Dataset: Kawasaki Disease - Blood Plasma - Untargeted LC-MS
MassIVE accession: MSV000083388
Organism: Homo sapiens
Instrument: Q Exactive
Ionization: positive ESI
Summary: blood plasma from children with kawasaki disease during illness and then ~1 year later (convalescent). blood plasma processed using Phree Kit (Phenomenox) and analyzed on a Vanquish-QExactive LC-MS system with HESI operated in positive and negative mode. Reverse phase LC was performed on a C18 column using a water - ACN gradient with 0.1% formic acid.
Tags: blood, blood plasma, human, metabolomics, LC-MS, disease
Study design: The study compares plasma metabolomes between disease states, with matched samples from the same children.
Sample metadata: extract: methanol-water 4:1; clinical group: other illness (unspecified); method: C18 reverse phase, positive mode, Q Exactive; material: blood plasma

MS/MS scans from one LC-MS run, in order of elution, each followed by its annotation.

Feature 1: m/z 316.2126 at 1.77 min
62.0605 <0.06> [C2H8NO+] 81.0701 <0.05> [C6H9+] 102.0914 <1.00> [C5H12NO+] 115.0391 <0.04> 123.1168 <0.18> [C9H15+ (C7H15NO5 lost)]
128.1082 <0.04> [C7H14NO+ (C9H16O4 lost)] 316.2120 <0.38> [C16H30NO5+ (precursor)]
Annotation: Ion C16H30NO5+, likely [M+H]+ of C16H29NO5; structure open. Confidence 0.90.
Possible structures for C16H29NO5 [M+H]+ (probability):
  COC(=O)CCC(=O)OCCN1C(C)(C)CC(O)CC1(C)C 0.11
  CC1(C)CC(OC(=O)CCCC(=O)O)CC(C)(C)N1CCO (in silico) 0.03
  COC(=O)CCC(=O)OC1CC(C)(C)N(CCO)C(C)(C)C1 (in silico) 0.03
  not listed 0.83

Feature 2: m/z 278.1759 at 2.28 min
117.1407 <0.04> 120.0810 <0.13> [C8H10N+ (C8H14O3 lost)] 214.1602 <0.09> [C15H20N+ (CH2O2 + H2O lost)] 232.1700 <1.00> [C15H22NO+ (CH2O2 lost)] 278.1750 <0.14> [C16H24NO3+ (precursor)]
Annotation: Ion C16H24NO3+, likely [M+H]+ of C16H23NO3; structure open. Class: Carboxylic acids and derivatives. Confidence 0.97.

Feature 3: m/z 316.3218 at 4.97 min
70.0655 <0.03> 77.0617 <0.02> 87.0441 <0.04> [C4H7O2+] 88.0757 <0.08> 95.9457 <0.03>
99.9727 <0.03> 106.0866 <0.14> 106.0933 <0.03> 123.1344 <0.03> 169.2177 <0.03>
219.9176 <0.03> 298.3112 <0.06> [C19H40NO+ (H2O lost)] 316.3215 <1.00> [C19H42NO2+ (precursor)]
Annotation: Ion formula C19H42NO2+; adduct and structure open. Confidence 1.00.

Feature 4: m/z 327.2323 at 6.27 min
79.0542 <0.08> [C6H7+] 93.0693 <0.08> [C7H9+] 95.0164 <0.07> 95.0862 <0.08> [C7H11+] 107.0856 <0.07> [C8H11+]
117.0697 <0.14> [C9H9+] 143.0858 <0.12> [C11H11+ (C11H20O2 lost)] 159.1164 <0.07> [C12H15+ (C10H16O2 lost)] 171.1161 <0.08> [C13H15+ (C9H16O2 lost)] 173.1330 <0.08> [C13H17+ (C9H14O2 lost)]
227.1818 <0.08> 285.1868 <0.08> [C19H25O2+ (C3H6 lost)] 309.2212 <0.17> [C22H29O+ (H2O lost)] 327.2322 <1.00> [C22H31O2+ (precursor)]
Annotation: Ion formula C22H31O2+; adduct and structure open. Confidence 1.00.
